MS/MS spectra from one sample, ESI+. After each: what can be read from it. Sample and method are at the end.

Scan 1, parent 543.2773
543.2751 Th, 4 (precursor)
504.2393 Th, 2
495.1489 Th, 2
458.2225 Th, 2
456.2108 Th, 2
396.2236 Th, 3
389.1694 Th, 4
375.1758 Th, 4
374.1768 Th, 13
373.1714 Th, 100 (C15H25N4O7+ (loss of C8H14N2O2))
356.1439 Th, 6 (C15H22N3O7+ (loss of C8H17N3O2))
341.1545 Th, 2
337.0081 Th, 2
331.0675 Th, 3
317.0939 Th, 2
313.1600 Th, 2
303.0717 Th, 4 (C12H15O9+)
302.1582 Th, 3
276.1164 Th, 4
259.0912 Th, 6
258.1086 Th, 9 (C10H16N3O5+)
244.1269 Th, 8
241.0840 Th, 4
229.0952 Th, 3
226.1172 Th, 18 (C10H16N3O3+)
198.1194 Th, 6
187.1060 Th, 3
181.0986 Th, 2
167.0765 Th, 2
143.1153 Th, 5
136.0737 Th, 4
130.0467 Th, 3
129.0978 Th, 2
115.0809 Th, 8
86.0886 Th, 4
84.0372 Th, 2
Annotation?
C23H39N6O9+; most likely C23H38N6O9 as [M+H]+. No structure assigned. Confidence 0.94. Eluted at 1.9 min.

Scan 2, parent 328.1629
328.1622 Th, 25 (precursor)
244.1212 Th, 1
231.1217 Th, 1
230.1147 Th, 13
229.1114 Th, 100 (C14H14FN2+ (loss of C2H7F2NO))
215.0978 Th, 9
211.1030 Th, 1
198.0939 Th, 1
197.0899 Th, 15 (C7H12F3N2O+ (loss of C9H9N))
195.0745 Th, 11 (C7H10F3N2O+ (loss of C9H11N))
183.1125 Th, 1
170.1011 Th, 1
169.0999 Th, 11 (C13H13+ (loss of C3H8F3N3O))
167.0851 Th, 3
139.0943 Th, 4
130.0340 Th, 1
129.0738 Th, 2
126.0284 Th, 1
110.0447 Th, 1
104.0282 Th, 2
86.0744 Th, 5
84.0574 Th, 1
Best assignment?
Ion C16H21F3N3O+; neutral C16H20F3N3O, RDBE 7; structure open. Eluted at 2.3 min.

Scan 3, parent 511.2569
509.2523 Th, 1
381.1653 Th, 2
380.1608 Th, 5
326.2095 Th, 1
284.1109 Th, 10
283.1076 Th, 45 (C16H15N2O3+)
257.1134 Th, 1
256.1154 Th, 17
255.1119 Th, 100 (C15H15N2O2+)
230.1587 Th, 3
229.1550 Th, 22 (C11H21N2O3+)
228.1207 Th, 5
227.1162 Th, 45 (C14H15N2O+)
209.1020 Th, 1
183.1484 Th, 1
176.0636 Th, 1
158.0570 Th, 1
131.0631 Th, 3
130.0611 Th, 26 (C4H8N3O2+)
116.0658 Th, 3
87.0934 Th, 2
What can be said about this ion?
C27H35N4O6+; most likely C27H34N4O6 as [M+H]+. No structure assigned. Confidence 0.95. Eluted at 3.0 min.

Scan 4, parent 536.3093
489.2703 Th, 2
327.2106 Th, 17
326.2083 Th, 100
308.1587 Th, 6 (C15H22N3O4+)
244.1273 Th, 4 (C10H18N3O4+)
230.1571 Th, 2
229.1535 Th, 21 (C11H21N2O3+)
227.1028 Th, 1
215.1366 Th, 3
211.1442 Th, 1
200.1390 Th, 1
195.1110 Th, 3
183.1114 Th, 2
139.1187 Th, 2
126.0507 Th, 2
120.0758 Th, 1
116.0661 Th, 2
98.0541 Th, 1
86.0901 Th, 2
What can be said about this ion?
C26H42N5O7+; most likely C26H41N5O7 as [M+H]+. No structure assigned. Confidence 0.97. Eluted at 2.8 min.
Chance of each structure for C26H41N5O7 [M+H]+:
- CCC(C)C(NC(=O)C1CCCN1C(=O)C1CCCN1C(=O)C(NC(=O)C1CCC(=O)N1)C(C)C)C(=O)O (in silico) (0.10)
- CC(C)CC(NC(=O)C1CCCN1C(=O)C1CCCN1C(=O)C(NC(=O)C1CCC(=O)N1)C(C)C)C(=O)O (in silico) (0.06)
- other (0.84)

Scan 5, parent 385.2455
385.2430 Th, 63 (precursor)
363.6774 Th, 6
363.1818 Th, 7
315.1525 Th, 6
311.2118 Th, 3
310.2147 Th, 10
296.1626 Th, 5
287.1799 Th, 17
286.1766 Th, 100
271.1547 Th, 3
266.1211 Th, 7
235.1170 Th, 6
217.1204 Th, 7
215.1365 Th, 3
212.1548 Th, 2
211.1449 Th, 14 (C11H19N2O2+ (loss of C7H14N2O3))
199.1146 Th, 3
198.1224 Th, 5 (C9H16N3O2+ (loss of C9H17NO3))
197.1266 Th, 32 (C10H17N2O2+ (loss of C8H16N2O3))
195.1494 Th, 4
189.1194 Th, 7
186.1205 Th, 9
185.0822 Th, 3
184.1503 Th, 3
183.1467 Th, 20
169.1313 Th, 19
156.0765 Th, 5 (C6H10N3O2+)
155.0893 Th, 5
138.0645 Th, 3
136.0703 Th, 5 (C3H10N3O3+)
127.0823 Th, 2
120.0770 Th, 5 (C3H10N3O2+)
110.0655 Th, 18
101.0650 Th, 4
98.0533 Th, 4
86.0903 Th, 18
Best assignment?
C18H33N4O5+; most likely C18H32N4O5 as [M+H]+. No structure assigned. Confidence 0.95. Eluted at 2.0 min.
Chance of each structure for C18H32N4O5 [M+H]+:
- CC(C)CC(NC(=O)C1CCCN1C(=O)C(N)C(C)C)C(=O)NCC(=O)O (in silico) (0.07)
- CCC(C)C(NC(=O)C1CCCN1C(=O)C(N)C(C)C)C(=O)NCC(=O)O (in silico) (0.04)
- other (0.89)

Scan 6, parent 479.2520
479.2523 Th, 51 (precursor)
461.2339 Th, 5
374.2087 Th, 29 (C20H28N3O4+ (loss of C3H7NO3))
364.2403 Th, 17
360.6861 Th, 4
318.1736 Th, 5
284.1574 Th, 27
277.1539 Th, 6 (C15H21N2O3+)
270.1462 Th, 11
270.1184 Th, 5
269.1139 Th, 32 (C12H17N2O5+)
253.1325 Th, 8 (C16H17N2O+)
251.1200 Th, 5
250.1111 Th, 4
249.0874 Th, 8 (C12H13N2O4+)
235.1216 Th, 5 (C16H15N2+)
233.1178 Th, 4 (C14H17O3+)
229.1555 Th, 15 (C11H21N2O3+)
221.0992 Th, 5
214.0490 Th, 5 (C12H8NO3+)
213.1551 Th, 5
212.1447 Th, 8
211.1425 Th, 100 (C11H19N2O2+)
204.1034 Th, 5
203.0971 Th, 5
184.1510 Th, 8
183.1473 Th, 81 (C10H19N2O+)
173.0892 Th, 17
150.0526 Th, 4
148.0602 Th, 5 (C5H10NO4+)
136.0719 Th, 41 (C3H10N3O3+)
129.0986 Th, 4
120.0788 Th, 5
116.0642 Th, 8
110.0665 Th, 15
86.0900 Th, 12
Which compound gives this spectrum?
C23H35N4O7+; most likely C23H34N4O7 as [M+H]+. No structure assigned. Confidence 0.96. Eluted at 1.7 min.
Chance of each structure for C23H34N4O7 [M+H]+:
- CCC(C)C(NC(=O)C1CCCN1)C(=O)NC(Cc1ccc(O)cc1)C(=O)NC(CO)C(=O)O (in silico) (0.06)
- CC(C)CC(NC(=O)C1CCCN1)C(=O)NC(Cc1ccc(O)cc1)C(=O)NC(CO)C(=O)O (in silico) (0.04)
- other (0.90)

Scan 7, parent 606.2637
606.2650 Th, 95 (precursor)
589.2563 Th, 9
588.2471 Th, 10 (C24H38N5O12+ (loss of H2O))
570.2458 Th, 9
560.2597 Th, 6
477.1755 Th, 7
476.1719 Th, 20
475.1693 Th, 100
457.1619 Th, 9
448.1779 Th, 7
447.1721 Th, 15
377.1759 Th, 18
376.1735 Th, 59 (C20H26NO6+)
358.1598 Th, 18 (C15H24N3O7+)
356.1125 Th, 7
347.1273 Th, 11
346.1242 Th, 83 (C13H20N3O8+)
328.1155 Th, 7
261.1436 Th, 12 (C11H21N2O5+)
246.0804 Th, 9
245.0775 Th, 71 (C9H13N2O6+)
243.1346 Th, 15 (C11H19N2O4+)
231.0943 Th, 50 (C4H15N4O7+)
227.0675 Th, 7
217.0795 Th, 20 (C6H11N5O4+•)
203.1017 Th, 32 (C8H15N2O4+)
199.0719 Th, 10 (C8H11N2O4+)
197.1301 Th, 7
195.0755 Th, 6 (C9H11N2O3+)
185.0955 Th, 8 (C13H13O+)
172.0593 Th, 7 (C7H10NO4+)
159.0726 Th, 5
140.0674 Th, 18
132.0972 Th, 12
86.0898 Th, 8
84.0374 Th, 9
What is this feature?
C24H40N5O13+; most likely C24H39N5O13 as [M+H]+. No structure assigned. Confidence 0.98. Eluted at 1.7 min.

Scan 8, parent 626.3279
626.3248 Th, 5 (precursor)
623.0353 Th, 9
511.2705 Th, 21
483.2743 Th, 7
400.1765 Th, 7
399.1832 Th, 23 (C17H27N4O7+)
398.1829 Th, 91 (C20H24N5O4+)
383.2345 Th, 5
371.1789 Th, 5
368.2621 Th, 5
360.1929 Th, 5
357.2117 Th, 6 (C16H29N4O5+)
327.2105 Th, 19
326.2085 Th, 89
301.1290 Th, 41
285.0856 Th, 14
283.1658 Th, 15
282.1467 Th, 13
275.1411 Th, 8
274.1353 Th, 22
273.1348 Th, 100 (C14H17N4O2+)
270.0707 Th, 6
258.0775 Th, 5
229.1539 Th, 37 (C11H21N2O3+)
215.1344 Th, 10
212.1436 Th, 13
211.1425 Th, 62 (C11H19N2O2+)
206.0547 Th, 49 (C9H8N3O3+)
188.0477 Th, 9
184.1508 Th, 5
183.1467 Th, 41
178.0575 Th, 43
167.0802 Th, 5 (C8H11N2O2+)
140.1101 Th, 5
116.0658 Th, 15
86.0880 Th, 14
Annotation?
C31H44N7O7+; most likely C31H43N7O7 as [M+H]+. No structure assigned. Confidence 0.93. Eluted at 3.2 min.

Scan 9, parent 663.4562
661.4373 Th, 8
640.3156 Th, 6
639.4410 Th, 5
609.4062 Th, 15
608.5958 Th, 5
608.3975 Th, 11 (C38H57O4P+•)
607.3875 Th, 100 (C38H56O4P+ (loss of C4H8))
606.7327 Th, 5
603.5557 Th, 6
552.3511 Th, 5
551.3834 Th, 11
551.3309 Th, 48 (C34H48O4P+ (loss of C8H16))
497.2875 Th, 5
496.2721 Th, 19
495.3130 Th, 7
495.2666 Th, 43 (C30H40O4P+ (loss of C12H24))
443.7564 Th, 5
442.2194 Th, 5
440.2195 Th, 9
439.2047 Th, 83 (C26H32O4P+)
437.3325 Th, 5
404.8857 Th, 6
402.9076 Th, 5
401.1303 Th, 6
383.1462 Th, 17
364.1753 Th, 4
328.0760 Th, 7
327.0749 Th, 14 (C18H16O4P+)
307.1076 Th, 7
255.7234 Th, 4
252.0447 Th, 5
251.0472 Th, 19
234.0396 Th, 5
171.0766 Th, 10
148.0557 Th, 5
122.0939 Th, 9
What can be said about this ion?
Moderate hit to Tris(2,4-di-tert-butylphenyl)phosphate, CC(C)(C)c1ccc(OP(=O)(Oc2ccc(C(C)(C)C)cc2C(C)(C)C)Oc2ccc(C(C)(C)C)cc2C(C)(C)C)c(C(C)(C)C)c1; C42H63O4P as [M+H]+. The formula is firmer than the structure. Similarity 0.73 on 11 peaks. Eluted at 9.6 min.

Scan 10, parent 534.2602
534.2643 Th, 50
518.2582 Th, 6
516.2450 Th, 10 (C22H38N5O7S+ (loss of H2O))
514.2568 Th, 7
504.2745 Th, 6
471.2671 Th, 8
470.2621 Th, 20
469.1721 Th, 7
455.2009 Th, 5
403.1592 Th, 6
376.1883 Th, 23
376.1443 Th, 5 (C13H22N5O8+ (loss of C9H18S))
307.1159 Th, 7
306.1127 Th, 78
294.1845 Th, 6
289.0924 Th, 12
288.1031 Th, 34
259.0718 Th, 6
245.0836 Th, 5
230.1509 Th, 5
229.1525 Th, 100
224.1036 Th, 19
213.1284 Th, 8
201.1270 Th, 6 (C14H17O+)
196.1051 Th, 7
185.0844 Th, 7 (C7H13N4S+)
159.0728 Th, 6
149.0236 Th, 5 (C8H5O3+)
148.0405 Th, 40
141.0584 Th, 7
139.0821 Th, 9
131.0777 Th, 12
129.0994 Th, 6
120.0743 Th, 6
120.0434 Th, 43 (C7H6NO+)
102.0475 Th, 6
Identity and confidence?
C22H40N5O8S+; most likely C22H39N5O8S as [M+H]+. No structure assigned. Class: Polypeptides. Confidence 0.93. Eluted at 1.8 min.

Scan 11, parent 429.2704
429.2667 Th, 3 (precursor)
411.2324 Th, 1
405.1973 Th, 1
373.1761 Th, 2
336.2202 Th, 1
316.1911 Th, 1
301.1536 Th, 2
300.0922 Th, 2
284.1080 Th, 2
266.1486 Th, 1
246.1336 Th, 1
244.1743 Th, 1
239.0929 Th, 1
229.1148 Th, 2
227.1745 Th, 8 (C12H23N2O2+)
219.1354 Th, 1
217.1182 Th, 3
210.0362 Th, 2
205.1265 Th, 1
204.1034 Th, 7
203.1008 Th, 100 (C8H15N2O4+)
201.1276 Th, 2
201.0772 Th, 1
200.1854 Th, 3
199.1794 Th, 17 (C11H23N2O+)
197.1268 Th, 1
158.0700 Th, 1
157.0993 Th, 2
148.0531 Th, 1
147.0703 Th, 1
136.0721 Th, 4
129.0972 Th, 3
120.0760 Th, 2
86.0894 Th, 26
84.0709 Th, 1
84.0372 Th, 2
Annotation?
C20H37N4O6+; most likely C20H36N4O6 as [M+H]+. No structure assigned. Class: Polypeptides. Confidence 0.96. Eluted at 1.9 min.
Chance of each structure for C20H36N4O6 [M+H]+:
- CCC(C)C(NC(=O)C(N)CC(C)C)C(=O)N1CCCC1C(=O)NC(CO)C(=O)O (in silico) (0.04)
- CCC(C)C(N)C(=O)NC(C(=O)N1CCCC1C(=O)NC(CO)C(=O)O)C(C)CC (in silico) (0.03)
- CCC(C)C(N)C(=O)NC(CC(C)C)C(=O)N1CCCC1C(=O)NC(CO)C(=O)O (in silico) (0.03)
- other (0.90)

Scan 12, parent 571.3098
571.3092 Th, 5 (precursor)
428.2157 Th, 3
342.2024 Th, 5 (C16H28N3O5+)
331.1616 Th, 3
330.1846 Th, 1
329.1825 Th, 8
324.1915 Th, 2
314.1710 Th, 3
266.1248 Th, 1
245.1276 Th, 3
244.1350 Th, 2
243.1331 Th, 13
231.1153 Th, 9
230.1126 Th, 100 (C9H16N3O4+)
226.1179 Th, 1
217.1255 Th, 2
216.1403 Th, 1
215.1377 Th, 11 (C10H19N2O3+)
213.0853 Th, 3
197.1263 Th, 2
133.0563 Th, 2
120.0758 Th, 2
110.0658 Th, 1
102.0497 Th, 1
86.0902 Th, 2
Which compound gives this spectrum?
C25H43N6O9+; most likely C25H42N6O9 as [M+H]+. No structure assigned. Confidence 0.97. Eluted at 2.2 min.
Chance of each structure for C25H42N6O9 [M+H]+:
- CCC(C)C(NC(=O)C(N)CCC(=O)O)C(=O)NC(C(=O)N1CCCC1C(=O)NC(CC(N)=O)C(=O)O)C(C)C (0.49)
- other (0.51)

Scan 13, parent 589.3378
514.9370 Th, 2
362.2014 Th, 1
361.1899 Th, 4
360.1928 Th, 4 (C19H26N3O4+)
347.1398 Th, 1
327.2115 Th, 18
326.2084 Th, 100
319.1461 Th, 2
286.1784 Th, 1
283.1063 Th, 1
265.1460 Th, 3
264.1339 Th, 24 (C13H18N3O3+)
263.1421 Th, 2
261.1257 Th, 2
245.1082 Th, 1
237.1358 Th, 5
236.1389 Th, 32 (C12H18N3O2+)
230.1555 Th, 3
230.1182 Th, 2
229.1547 Th, 27 (C11H21N2O3+)
219.1113 Th, 16 (C12H15N2O2+)
215.1391 Th, 2
184.0711 Th, 2
183.1484 Th, 2
181.0608 Th, 3
167.1202 Th, 1
164.0527 Th, 2
163.0478 Th, 13
152.0320 Th, 14
151.0473 Th, 22
148.1133 Th, 2
135.0231 Th, 1
134.0190 Th, 3
133.0346 Th, 2
120.0780 Th, 2
86.0907 Th, 5
What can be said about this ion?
C29H45N6O7+; most likely C29H44N6O7 as [M+H]+. No structure assigned. Confidence 0.92. Eluted at 3.0 min.

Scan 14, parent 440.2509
440.2497 Th, 100 (precursor)
423.2197 Th, 6 (C20H31N4O6+ (loss of NH3))
420.2250 Th, 5
419.7249 Th, 5
406.2236 Th, 4
375.1722 Th, 4
343.1906 Th, 9 (C19H25N3O3+•)
328.1718 Th, 5
327.1655 Th, 66 (C14H23N4O5+ (loss of C6H11NO))
326.1723 Th, 7
325.1877 Th, 16
325.1601 Th, 5
314.1407 Th, 4
307.1780 Th, 4
244.1259 Th, 7 (C5H18N5O6+ (loss of C15H16))
230.1093 Th, 15
227.1001 Th, 6
213.1246 Th, 12 (C13H15N3+•)
213.0874 Th, 24 (C9H13N2O4+)
212.0992 Th, 37
211.1446 Th, 17 (C11H19N2O2+)
196.0588 Th, 26
195.0757 Th, 16 (C9H11N2O3+)
185.1137 Th, 5
184.1083 Th, 10 (C8H14N3O2+)
183.1475 Th, 9
171.0736 Th, 20 (C5H9N5O2+•)
167.0775 Th, 6
139.0848 Th, 5
130.0439 Th, 4
125.0672 Th, 9
120.0754 Th, 10 (C3H10N3O2+)
116.0665 Th, 8
110.0649 Th, 7
86.0896 Th, 11
84.0373 Th, 5
What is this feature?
C20H34N5O6+; most likely C20H33N5O6 as [M+H]+. No structure assigned. Confidence 0.94. Eluted at 2.0 min.
Chance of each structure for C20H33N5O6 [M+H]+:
- CCC(C)C(N)C(=O)N1CCCC1C(=O)NC(CC(N)=O)C(=O)N1CCCC1C(=O)O (in silico) (0.07)
- CC(C)CC(N)C(=O)N1CCCC1C(=O)NC(CC(N)=O)C(=O)N1CCCC1C(=O)O (in silico) (0.05)
- other (0.88)

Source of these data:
Study organism: Homo sapiens
Instrument: maXis
Study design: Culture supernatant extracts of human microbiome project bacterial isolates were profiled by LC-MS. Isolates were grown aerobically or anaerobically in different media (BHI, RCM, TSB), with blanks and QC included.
Sample: setting: aerobic; extract: SPE, 100% methanol elution; method: C18 reverse phase, positive ESI, maXis Impact HD; strain: Neisseria flavescens SK114; material: culture supernatant; medium: tryptic soy broth
Dataset: HMP cultures full set
Tags: bacteria, cultures, gut
MassIVE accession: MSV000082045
